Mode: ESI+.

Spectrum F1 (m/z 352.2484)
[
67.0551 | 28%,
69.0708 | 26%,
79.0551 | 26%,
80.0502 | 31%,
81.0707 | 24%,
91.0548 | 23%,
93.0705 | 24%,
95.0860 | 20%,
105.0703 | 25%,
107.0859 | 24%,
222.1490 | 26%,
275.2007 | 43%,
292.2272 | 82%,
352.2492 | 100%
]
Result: Composition C20H34NO4+; not identified further. Collision energy 27.5.
Peaks: 352.2492 C20H34NO4+ precursor; 292.2272 C18H30NO2+ (C2H4O2 lost); 275.2007 C18H27O2+ (C2H7NO2 lost); 222.1490 C13H20NO2+; 107.0859 C8H11+; 105.0703 C8H9+; 95.0860 C7H11+; 93.0705 C7H9+; 91.0548 C7H7+; 81.0707 C6H9+; 80.0502 C5H6N+; 79.0551 C6H7+; 69.0708 C5H9+; 67.0551 C5H7+

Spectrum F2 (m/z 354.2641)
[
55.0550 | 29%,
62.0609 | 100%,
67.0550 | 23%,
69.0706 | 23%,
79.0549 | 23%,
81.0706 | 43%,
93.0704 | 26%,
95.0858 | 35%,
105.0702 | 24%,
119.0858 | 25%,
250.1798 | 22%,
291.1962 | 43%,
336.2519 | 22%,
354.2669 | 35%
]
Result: Composition C20H36NO4+; not identified further. Collision energy 27.5.
Peaks: 354.2669 C20H36NO4+ precursor; 291.1962 C18H27O3+ (C2H9NO lost); 250.1798 C15H24NO2+; 119.0858 C9H11+; 105.0702 C8H9+; 95.0858 C7H11+; 93.0704 C7H9+; 81.0706 C6H9+; 79.0549 C6H7+; 69.0706 C5H9+; 67.0550 C5H7+; 62.0609 C2H8NO+; 55.0550 C4H7+

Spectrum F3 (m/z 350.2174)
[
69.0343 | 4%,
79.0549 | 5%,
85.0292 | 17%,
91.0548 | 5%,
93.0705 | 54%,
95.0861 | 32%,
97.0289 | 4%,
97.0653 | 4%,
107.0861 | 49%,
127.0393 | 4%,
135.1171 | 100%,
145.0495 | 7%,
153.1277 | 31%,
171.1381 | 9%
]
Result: C16H32NO7+; most likely C16H28O7 as [M+NH4]+. No structure assigned. Likely class: Prenol lipids. Collision energy 27.5.
Peaks: 171.1381 C10H19O2+; 153.1277 C10H17O+; 145.0495 C6H9O4+; 135.1171 C10H15+; 127.0393 C6H7O3+; 107.0861 C8H11+; 97.0653 C6H9O+; 95.0861 C7H11+; 93.0705 C7H9+; 91.0548 C7H7+; 85.0292 C4H5O2+; 79.0549 C6H7+
Structure candidates for C16H28O7 [M+NH4]+, most likely first: 0.05 CC(C)C1(OC2OC(CO)C(O)C(O)C2O)CC=C(CO)CC1; 0.05 CC(C)=CCC(O)C(C)=CCOC1OC(CO)C(O)C(O)C1O; 0.90 none of these

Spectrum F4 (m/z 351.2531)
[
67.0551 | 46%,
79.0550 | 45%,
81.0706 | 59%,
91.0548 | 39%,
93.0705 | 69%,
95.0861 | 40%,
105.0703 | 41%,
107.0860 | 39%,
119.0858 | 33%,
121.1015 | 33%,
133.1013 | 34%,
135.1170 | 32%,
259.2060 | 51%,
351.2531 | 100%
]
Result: Composition C21H35O4+; not identified further. Collision energy 27.5.
Peaks: 351.2531 C21H35O4+ precursor; 259.2060 C18H27O+ (C3H8O3 lost); 135.1170 C10H15+; 133.1013 C10H13+; 121.1015 C9H13+; 119.0858 C9H11+; 107.0860 C8H11+; 105.0703 C8H9+; 95.0861 C7H11+; 93.0705 C7H9+; 91.0548 C7H7+; 81.0706 C6H9+; 79.0550 C6H7+; 67.0551 C5H7+

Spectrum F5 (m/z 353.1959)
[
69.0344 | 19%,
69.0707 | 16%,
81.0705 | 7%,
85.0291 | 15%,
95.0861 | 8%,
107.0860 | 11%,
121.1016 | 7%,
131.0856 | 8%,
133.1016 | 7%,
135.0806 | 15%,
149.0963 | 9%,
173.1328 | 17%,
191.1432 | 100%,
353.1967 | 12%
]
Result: Composition C19H29O6+; not identified further. Collision energy 27.5.
Peaks: 353.1967 C19H29O6+ precursor; 191.1432 C13H19O+; 173.1328 C13H17+; 149.0963 C10H13O+; 135.0806 C9H11O+; 133.1016 C10H13+; 131.0856 C10H11+; 121.1016 C9H13+; 107.0860 C8H11+; 95.0861 C7H11+; 85.0291 C4H5O2+; 81.0705 C6H9+; 69.0707 C5H9+; 69.0344 C4H5O+

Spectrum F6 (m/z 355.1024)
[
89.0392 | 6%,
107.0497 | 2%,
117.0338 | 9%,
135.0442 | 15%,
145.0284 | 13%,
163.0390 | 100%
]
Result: C16H18O9, seen as [M+H]+. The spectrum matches Chlorogenic Acid, O=C(C=Cc1ccc(O)c(O)c1)OC1CC(O)(C(=O)O)CC(O)C1O (MSI level 2). The spectrum does not separate it from Cryptochlorogenic acid (O=C(C=Cc1ccc(O)c(O)c1)OC1C(O)CC(O)(C(=O)O)CC1O). Compound class: Organic oxygen compounds > Organooxygen compounds. Collision energy 27.5.
Peaks: 163.0390 C9H7O3+; 145.0284 C9H5O2+; 135.0442 C8H7O2+; 117.0338 C8H5O+; 107.0497 C7H7O+; 89.0392 C7H5+

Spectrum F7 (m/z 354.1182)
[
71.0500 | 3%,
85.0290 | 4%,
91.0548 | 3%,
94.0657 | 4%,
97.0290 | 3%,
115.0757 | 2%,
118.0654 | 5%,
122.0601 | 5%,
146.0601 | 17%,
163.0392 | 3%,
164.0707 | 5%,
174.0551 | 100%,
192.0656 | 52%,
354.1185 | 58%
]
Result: Composition C16H20NO8+; not identified further. Collision energy 27.5.
Peaks: 354.1185 C16H20NO8+ precursor; 192.0656 C10H10NO3+; 174.0551 C10H8NO2+; 164.0707 C9H10NO2+; 146.0601 C9H8NO+; 122.0601 C7H8NO+; 118.0654 C8H8N+; 94.0657 C6H8N+; 85.0290 C4H5O2+

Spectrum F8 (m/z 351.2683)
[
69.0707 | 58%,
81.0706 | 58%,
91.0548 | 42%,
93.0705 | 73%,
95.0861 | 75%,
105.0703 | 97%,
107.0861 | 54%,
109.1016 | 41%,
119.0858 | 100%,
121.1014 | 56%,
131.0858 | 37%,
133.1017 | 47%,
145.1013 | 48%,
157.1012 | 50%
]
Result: Composition C25H35O+; not identified further. Likely class: Prenol lipids. Collision energy 27.5.
Peaks: 157.1012 C12H13+; 145.1013 C11H13+; 133.1017 C10H13+; 131.0858 C10H11+; 121.1014 C9H13+; 119.0858 C9H11+; 109.1016 C8H13+; 107.0861 C8H11+; 105.0703 C8H9+; 95.0861 C7H11+; 93.0705 C7H9+; 91.0548 C7H7+; 81.0706 C6H9+; 69.0707 C5H9+

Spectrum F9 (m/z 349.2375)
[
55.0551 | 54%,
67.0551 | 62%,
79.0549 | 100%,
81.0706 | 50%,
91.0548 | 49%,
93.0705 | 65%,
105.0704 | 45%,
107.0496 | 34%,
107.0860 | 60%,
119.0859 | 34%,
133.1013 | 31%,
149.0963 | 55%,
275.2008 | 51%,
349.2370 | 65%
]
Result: Composition C21H33O4+; not identified further. Collision energy 27.5.
Peaks: 349.2370 C21H33O4+ precursor; 275.2008 C18H27O2+ (C3H6O2 lost); 149.0963 C10H13O+; 133.1013 C10H13+; 119.0859 C9H11+; 107.0860 C8H11+; 107.0496 C7H7O+; 105.0704 C8H9+; 93.0705 C7H9+; 91.0548 C7H7+; 81.0706 C6H9+; 79.0549 C6H7+; 67.0551 C5H7+; 55.0551 C4H7+
Structure candidates for C21H34O5 [M+H-H2O]+, most likely first: 0.38 CCC=CCC1C(=O)C=CC1CCCCCCCC(=O)OCC(O)CO; 0.62 none of these

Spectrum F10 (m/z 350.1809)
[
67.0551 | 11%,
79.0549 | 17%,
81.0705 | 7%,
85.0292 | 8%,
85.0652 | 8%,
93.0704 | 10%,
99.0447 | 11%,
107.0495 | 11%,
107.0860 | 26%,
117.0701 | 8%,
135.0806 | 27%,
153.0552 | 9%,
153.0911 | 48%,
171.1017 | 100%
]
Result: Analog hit: Deoxyloganic acid (Not validated) | CC1CCC2C(C(=O)O)=COC(OC3OC(CO)C(O)C(O)C3O)C12 | [M+NH4]+ | delta -27.9949 | -CO. That gives C15H24O8 ([M+NH4]+). The formula is firmer than the structure. Collision energy 27.5.
Peaks: 171.1017 C9H15O3+; 153.0911 C9H13O2+; 135.0806 C9H11O+; 117.0701 C9H9+; 107.0860 C8H11+; 107.0495 C7H7O+; 93.0704 C7H9+; 81.0705 C6H9+; 79.0549 C6H7+; 67.0551 C5H7+

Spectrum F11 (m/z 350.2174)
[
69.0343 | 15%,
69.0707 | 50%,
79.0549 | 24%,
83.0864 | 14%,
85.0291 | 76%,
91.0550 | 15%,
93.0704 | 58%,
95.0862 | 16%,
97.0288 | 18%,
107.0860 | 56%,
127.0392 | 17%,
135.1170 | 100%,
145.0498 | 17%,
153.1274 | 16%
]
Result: C16H32NO7+; most likely C16H28O7 as [M+NH4]+. No structure assigned. Collision energy 27.5.
Peaks: 153.1274 C10H17O+; 145.0498 C6H9O4+; 135.1170 C10H15+; 127.0392 C6H7O3+; 107.0860 C8H11+; 97.0288 C5H5O2+; 95.0862 C7H11+; 93.0704 C7H9+; 91.0550 C7H7+; 85.0291 C4H5O2+; 83.0864 C6H11+; 79.0549 C6H7+; 69.0707 C5H9+; 69.0343 C4H5O+

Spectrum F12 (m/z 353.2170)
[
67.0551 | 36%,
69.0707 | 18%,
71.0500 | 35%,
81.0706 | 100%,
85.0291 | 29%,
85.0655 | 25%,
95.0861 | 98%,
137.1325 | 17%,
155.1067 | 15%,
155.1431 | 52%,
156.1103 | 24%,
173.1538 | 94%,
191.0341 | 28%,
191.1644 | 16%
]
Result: C16H33O8+; most likely C16H32O8 as [M+H]+. No structure assigned. Collision energy 27.5.
Peaks: 191.1644 C10H23O3+; 173.1538 C10H21O2+; 155.1431 C10H19O+; 155.1067 C9H15O2+; 137.1325 C10H17+; 95.0861 C7H11+; 85.0655 C5H9O+; 85.0291 C4H5O2+; 81.0706 C6H9+; 71.0500 C4H7O+; 69.0707 C5H9+; 67.0551 C5H7+

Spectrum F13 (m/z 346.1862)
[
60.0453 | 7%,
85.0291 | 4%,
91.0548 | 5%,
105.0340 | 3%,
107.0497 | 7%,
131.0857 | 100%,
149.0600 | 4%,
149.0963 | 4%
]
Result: Composition C16H28NO7+; not identified further. Collision energy 27.5.
Peaks: 149.0963 C10H13O+; 149.0600 C9H9O2+; 131.0857 C10H11+; 107.0497 C7H7O+; 91.0548 C7H7+

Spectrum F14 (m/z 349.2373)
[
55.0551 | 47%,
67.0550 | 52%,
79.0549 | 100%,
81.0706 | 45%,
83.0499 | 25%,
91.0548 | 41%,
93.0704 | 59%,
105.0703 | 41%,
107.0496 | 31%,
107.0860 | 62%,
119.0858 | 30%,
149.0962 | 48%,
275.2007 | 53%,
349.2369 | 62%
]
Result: Composition C21H33O4+; not identified further. Collision energy 27.5.
Peaks: 349.2369 C21H33O4+ precursor; 275.2007 C18H27O2+ (C3H6O2 lost); 149.0962 C10H13O+; 119.0858 C9H11+; 107.0860 C8H11+; 107.0496 C7H7O+; 105.0703 C8H9+; 93.0704 C7H9+; 91.0548 C7H7+; 83.0499 C5H7O+; 81.0706 C6H9+; 79.0549 C6H7+; 67.0550 C5H7+; 55.0551 C4H7+
Structure candidates for C21H34O5 [M+H-H2O]+, most likely first: 0.38 CCC=CCC1C(=O)C=CC1CCCCCCCC(=O)OCC(O)CO; 0.62 none of these

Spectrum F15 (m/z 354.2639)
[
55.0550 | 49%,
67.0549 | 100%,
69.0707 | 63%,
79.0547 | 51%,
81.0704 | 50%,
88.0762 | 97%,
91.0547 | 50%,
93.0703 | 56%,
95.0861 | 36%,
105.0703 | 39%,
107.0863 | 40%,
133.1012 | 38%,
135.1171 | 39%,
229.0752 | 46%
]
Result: Composition C20H36NO4+; not identified further. Collision energy 27.5.
Peaks: 135.1171 C10H15+; 133.1012 C10H13+; 107.0863 C8H11+; 105.0703 C8H9+; 95.0861 C7H11+; 93.0703 C7H9+; 91.0547 C7H7+; 81.0704 C6H9+; 79.0547 C6H7+; 69.0707 C5H9+; 67.0549 C5H7+; 55.0550 C4H7+

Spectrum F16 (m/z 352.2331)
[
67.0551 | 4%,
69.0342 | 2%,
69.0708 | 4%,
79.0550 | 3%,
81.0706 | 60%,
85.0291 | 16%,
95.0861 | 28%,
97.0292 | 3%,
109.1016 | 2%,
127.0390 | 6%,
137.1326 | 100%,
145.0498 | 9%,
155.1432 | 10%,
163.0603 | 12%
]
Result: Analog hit: 2-(hydroxymethyl)-6-[4-(hydroxymethyl)-1-propan-2-ylcyclohex-3-en-1-yl]oxyoxane-3,4,5-triol | CC(C)C1(OC2OC(CO)C(O)C(O)C2O)CC=C(CO)CC1 | [M+NH4]+ | delta +2.0157 | +H2. So [M+NH4]+ of C16H30O7. The formula is firmer than the structure. Collision energy 27.5.
Peaks: 163.0603 C6H11O5+; 155.1432 C10H19O+; 145.0498 C6H9O4+; 137.1326 C10H17+; 127.0390 C6H7O3+; 109.1016 C8H13+; 97.0292 C5H5O2+; 95.0861 C7H11+; 85.0291 C4H5O2+; 81.0706 C6H9+; 79.0550 C6H7+; 69.0708 C5H9+; 69.0342 C4H5O+; 67.0551 C5H7+

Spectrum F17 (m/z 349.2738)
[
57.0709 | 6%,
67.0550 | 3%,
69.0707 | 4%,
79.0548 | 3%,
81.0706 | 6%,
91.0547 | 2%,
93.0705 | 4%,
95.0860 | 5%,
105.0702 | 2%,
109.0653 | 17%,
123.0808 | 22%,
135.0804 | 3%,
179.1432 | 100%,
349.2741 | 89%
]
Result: Composition C22H37O3+; not identified further. Likely class: Fatty Acyls. Collision energy 27.5.
Peaks: 349.2741 C22H37O3+ precursor; 179.1432 C12H19O+; 123.0808 C8H11O+; 109.0653 C7H9O+; 95.0860 C7H11+; 81.0706 C6H9+; 69.0707 C5H9+; 57.0709 C4H9+

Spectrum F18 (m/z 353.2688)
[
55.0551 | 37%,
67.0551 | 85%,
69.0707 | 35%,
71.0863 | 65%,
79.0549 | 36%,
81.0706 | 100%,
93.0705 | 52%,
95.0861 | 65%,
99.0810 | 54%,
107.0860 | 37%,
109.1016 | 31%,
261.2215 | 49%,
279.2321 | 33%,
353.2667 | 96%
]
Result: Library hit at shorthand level: MG 18:3 | C21H36O4 | [M+H]+. (monoacylglycerol). Collision energy 27.5.
Peaks: 353.2667 C21H37O4+ precursor; 261.2215 C18H29O+ (C3H8O3 lost); 109.1016 C8H13+; 107.0860 C8H11+; 99.0810 C6H11O+; 95.0861 C7H11+; 93.0705 C7H9+; 81.0706 C6H9+; 79.0549 C6H7+; 69.0707 C5H9+; 67.0551 C5H7+; 55.0551 C4H7+

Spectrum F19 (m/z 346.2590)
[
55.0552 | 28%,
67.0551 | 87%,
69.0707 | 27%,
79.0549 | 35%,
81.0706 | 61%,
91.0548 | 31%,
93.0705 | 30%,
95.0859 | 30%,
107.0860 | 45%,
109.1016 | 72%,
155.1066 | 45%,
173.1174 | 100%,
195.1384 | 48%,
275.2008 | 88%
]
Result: C18H36NO5+; most likely C18H32O5 as [M+NH4]+. No structure assigned. Likely class: Fatty Acyls. Collision energy 27.5.
Peaks: 275.2008 C18H27O2+ (H9NO3 lost); 173.1174 C9H17O3+; 155.1066 C9H15O2+; 109.1016 C8H13+; 107.0860 C8H11+; 95.0859 C7H11+; 93.0705 C7H9+; 91.0548 C7H7+; 81.0706 C6H9+; 79.0549 C6H7+; 69.0707 C5H9+; 67.0551 C5H7+; 55.0552 C4H7+

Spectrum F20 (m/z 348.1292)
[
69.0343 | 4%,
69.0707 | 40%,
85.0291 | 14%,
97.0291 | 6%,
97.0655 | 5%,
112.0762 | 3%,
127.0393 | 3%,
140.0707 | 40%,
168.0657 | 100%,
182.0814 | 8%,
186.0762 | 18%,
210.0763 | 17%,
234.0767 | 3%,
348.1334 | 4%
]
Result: Composition C14H22NO9+; not identified further. Collision energy 27.5.
Peaks: 348.1334 C14H22NO9+ precursor; 210.0763 C10H12NO4+; 186.0762 C8H12NO4+; 182.0814 C9H12NO3+; 168.0657 C8H10NO3+; 140.0707 C7H10NO2+; 97.0655 C6H9O+; 97.0291 C5H5O2+; 85.0291 C4H5O2+; 69.0707 C5H9+

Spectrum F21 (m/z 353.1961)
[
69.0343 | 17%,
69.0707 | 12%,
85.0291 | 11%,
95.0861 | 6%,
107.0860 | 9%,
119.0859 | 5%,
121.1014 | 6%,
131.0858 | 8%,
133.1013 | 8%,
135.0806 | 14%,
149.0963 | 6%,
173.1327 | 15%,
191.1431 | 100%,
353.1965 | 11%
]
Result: Composition C19H29O6+; not identified further. Collision energy 27.5.
Peaks: 353.1965 C19H29O6+ precursor; 191.1431 C13H19O+; 173.1327 C13H17+; 149.0963 C10H13O+; 135.0806 C9H11O+; 133.1013 C10H13+; 131.0858 C10H11+; 121.1014 C9H13+; 119.0859 C9H11+; 107.0860 C8H11+; 95.0861 C7H11+; 85.0291 C4H5O2+; 69.0707 C5H9+; 69.0343 C4H5O+

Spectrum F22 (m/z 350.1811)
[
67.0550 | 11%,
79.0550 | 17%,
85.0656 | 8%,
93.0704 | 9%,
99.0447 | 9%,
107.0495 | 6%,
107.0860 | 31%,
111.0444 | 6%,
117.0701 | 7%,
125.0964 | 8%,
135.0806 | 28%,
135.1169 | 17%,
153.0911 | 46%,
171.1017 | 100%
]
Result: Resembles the [M+NH4]+ spectrum of Deoxyloganic acid (Not validated) (CC1CCC2C(C(=O)O)=COC(OC3OC(CO)C(O)C(O)C3O)C12, m/z 378.1759); the precursor differs by -CO. Likely C15H24O8, observed as [M+NH4]+. The link is tentative. Collision energy 27.5.
Peaks: 171.1017 C9H15O3+; 153.0911 C9H13O2+; 135.0806 C9H11O+; 125.0964 C8H13O+; 117.0701 C9H9+; 107.0860 C8H11+; 107.0495 C7H7O+; 93.0704 C7H9+; 79.0550 C6H7+; 67.0550 C5H7+

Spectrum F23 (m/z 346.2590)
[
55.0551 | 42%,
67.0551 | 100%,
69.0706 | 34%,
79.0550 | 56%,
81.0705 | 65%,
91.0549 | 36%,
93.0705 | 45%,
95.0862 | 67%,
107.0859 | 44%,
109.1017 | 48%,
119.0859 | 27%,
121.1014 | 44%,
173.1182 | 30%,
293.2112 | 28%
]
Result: C18H36NO5+; most likely C18H32O5 as [M+NH4]+. No structure assigned. Collision energy 27.5.
Peaks: 293.2112 C18H29O3+ (2 H2O + NH3 lost); 173.1182 C9H17O3+; 121.1014 C9H13+; 119.0859 C9H11+; 109.1017 C8H13+; 107.0859 C8H11+; 95.0862 C7H11+; 93.0705 C7H9+; 91.0549 C7H7+; 81.0705 C6H9+; 79.0550 C6H7+; 69.0706 C5H9+; 67.0551 C5H7+; 55.0551 C4H7+

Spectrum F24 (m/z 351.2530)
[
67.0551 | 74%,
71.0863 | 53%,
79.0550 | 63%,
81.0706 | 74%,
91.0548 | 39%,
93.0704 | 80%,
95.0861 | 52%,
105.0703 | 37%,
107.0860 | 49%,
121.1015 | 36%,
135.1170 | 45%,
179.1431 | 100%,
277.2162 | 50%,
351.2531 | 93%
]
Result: Composition C21H35O4+; not identified further. Collision energy 27.5.
Peaks: 351.2531 C21H35O4+ precursor; 277.2162 C18H29O2+ (C3H6O2 lost); 179.1431 C12H19O+; 135.1170 C10H15+; 121.1015 C9H13+; 107.0860 C8H11+; 105.0703 C8H9+; 95.0861 C7H11+; 93.0704 C7H9+; 91.0548 C7H7+; 81.0706 C6H9+; 79.0550 C6H7+; 71.0863 C5H11+; 67.0551 C5H7+

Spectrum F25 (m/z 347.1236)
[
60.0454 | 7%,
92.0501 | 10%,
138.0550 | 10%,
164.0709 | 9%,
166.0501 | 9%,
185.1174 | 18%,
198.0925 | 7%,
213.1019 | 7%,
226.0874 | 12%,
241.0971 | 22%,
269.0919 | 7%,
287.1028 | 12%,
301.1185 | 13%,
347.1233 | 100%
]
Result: C17H19N2O6+; most likely C17H18N2O6 as [M+H]+. No structure assigned. Collision energy 27.5.
Peaks: 347.1233 C17H19N2O6+ precursor; 301.1185 C16H17N2O4+ (CH2O2 lost); 287.1028 C15H15N2O4+ (C2H4O2 lost); 269.0919 C15H13N2O3+ (C2H6O3 lost); 241.0971 C14H13N2O2+; 226.0874 C14H12NO2+; 213.1019 C13H13N2O+; 198.0925 C13H12NO+; 166.0501 C8H8NO3+; 164.0709 C9H10NO2+; 138.0550 C7H8NO2+; 92.0501 C6H6N+; 60.0454 C2H6NO+
Structure candidates for C17H18N2O6 [M+H]+, most likely first: 0.08 O=Cc1cc(CCC(=O)O)c(Cc2[nH]c(C=O)cc2CCC(=O)O)[nH]1; 0.04 Miraxanthin V, O=C(O)C1=CC(=CC=NCCc2ccc(O)c(O)c2)CC(C(=O)O)N1; 0.88 none of these

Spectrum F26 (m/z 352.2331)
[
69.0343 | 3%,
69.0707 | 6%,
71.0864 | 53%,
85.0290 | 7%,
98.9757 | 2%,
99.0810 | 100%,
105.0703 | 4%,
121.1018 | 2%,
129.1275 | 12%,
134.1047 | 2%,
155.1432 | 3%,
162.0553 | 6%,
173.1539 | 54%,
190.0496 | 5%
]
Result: C16H34NO7+; most likely C16H30O7 as [M+NH4]+. No structure assigned. Likely class: Fatty Acyls. Collision energy 27.5.
Peaks: 173.1539 C10H21O2+; 162.0553 C9H8NO2+; 129.1275 C8H17O+; 99.0810 C6H11O+; 85.0290 C4H5O2+; 71.0864 C5H11+; 69.0707 C5H9+

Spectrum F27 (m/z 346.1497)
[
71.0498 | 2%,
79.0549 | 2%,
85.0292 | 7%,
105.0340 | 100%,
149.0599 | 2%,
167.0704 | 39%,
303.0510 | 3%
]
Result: C15H24NO8+; most likely C15H20O8 as [M+NH4]+. No structure assigned. Collision energy 27.5.
Peaks: 167.0704 C9H11O3+; 105.0340 C7H5O+; 85.0292 C4H5O2+
Structure candidates for C15H20O8 [M+NH4]+, most likely first: 0.16 O=C(OCCOC1OC(CO)C(O)C(O)C1O)c1ccccc1 (in silico); 0.84 none of these

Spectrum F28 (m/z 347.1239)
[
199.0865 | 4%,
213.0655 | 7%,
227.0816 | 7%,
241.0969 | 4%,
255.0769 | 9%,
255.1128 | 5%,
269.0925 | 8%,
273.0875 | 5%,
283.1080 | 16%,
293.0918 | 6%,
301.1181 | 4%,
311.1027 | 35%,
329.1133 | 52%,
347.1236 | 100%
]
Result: C17H19N2O6+; most likely C17H18N2O6 as [M+H]+. No structure assigned. Collision energy 27.5.
Peaks: 347.1236 C17H19N2O6+ precursor; 329.1133 C17H17N2O5+ (H2O lost); 311.1027 C17H15N2O4+ (2 H2O lost); 301.1181 C16H17N2O4+ (CH2O2 lost); 293.0918 C17H13N2O3+ (3 H2O lost); 283.1080 C16H15N2O3+ (CH2O2 + H2O lost); 273.0875 C14H13N2O4+ (C3H6O2 lost); 269.0925 C15H13N2O3+ (C2H6O3 lost); 255.1128 C15H15N2O2+ (C2H4O4 lost); 255.0769 C14H11N2O3+ (C3H8O3 lost); 241.0969 C14H13N2O2+; 227.0816 C13H11N2O2+; 213.0655 C12H9N2O2+; 199.0865 C12H11N2O+
Structure candidates for C17H18N2O6 [M+H]+, most likely first: 0.20 O=Cc1cc(CCC(=O)O)c(Cc2[nH]c(C=O)cc2CCC(=O)O)[nH]1; 0.80 none of these

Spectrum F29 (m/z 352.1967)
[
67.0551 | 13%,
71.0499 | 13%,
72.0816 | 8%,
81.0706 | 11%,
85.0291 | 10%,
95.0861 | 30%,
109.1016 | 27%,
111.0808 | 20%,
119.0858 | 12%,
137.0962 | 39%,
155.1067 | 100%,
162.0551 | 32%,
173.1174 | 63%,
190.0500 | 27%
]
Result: Composition C15H30NO8+; not identified further. Likely class: Fatty Acyls. Collision energy 27.5.
Peaks: 190.0500 C10H8NO3+; 173.1174 C9H17O3+; 162.0551 C9H8NO2+; 155.1067 C9H15O2+; 137.0962 C9H13O+; 119.0858 C9H11+; 111.0808 C7H11O+; 109.1016 C8H13+; 95.0861 C7H11+; 85.0291 C4H5O2+; 81.0706 C6H9+; 71.0499 C4H7O+; 67.0551 C5H7+

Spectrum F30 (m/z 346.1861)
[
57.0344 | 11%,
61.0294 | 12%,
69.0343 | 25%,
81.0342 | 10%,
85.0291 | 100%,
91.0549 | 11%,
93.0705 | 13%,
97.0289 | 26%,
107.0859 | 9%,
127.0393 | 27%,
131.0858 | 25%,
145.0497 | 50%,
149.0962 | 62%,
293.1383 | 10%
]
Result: C16H28NO7+; most likely C16H24O7 as [M+NH4]+. No structure assigned. Collision energy 27.5.
Peaks: 293.1383 C16H21O5+ (2 H2O + NH3 lost); 149.0962 C10H13O+; 145.0497 C6H9O4+; 131.0858 C10H11+; 127.0393 C6H7O3+; 107.0859 C8H11+; 97.0289 C5H5O2+; 93.0705 C7H9+; 91.0549 C7H7+; 85.0291 C4H5O2+; 81.0342 C5H5O+; 69.0343 C4H5O+; 61.0294 C2H5O2+; 57.0344 C3H5O+

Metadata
Organism listed for the study: Salix chienii
Mass spectrometer: Q Exactive
Title: Reference metabolome of Salix chienii, several tissues, redundant spectra removed
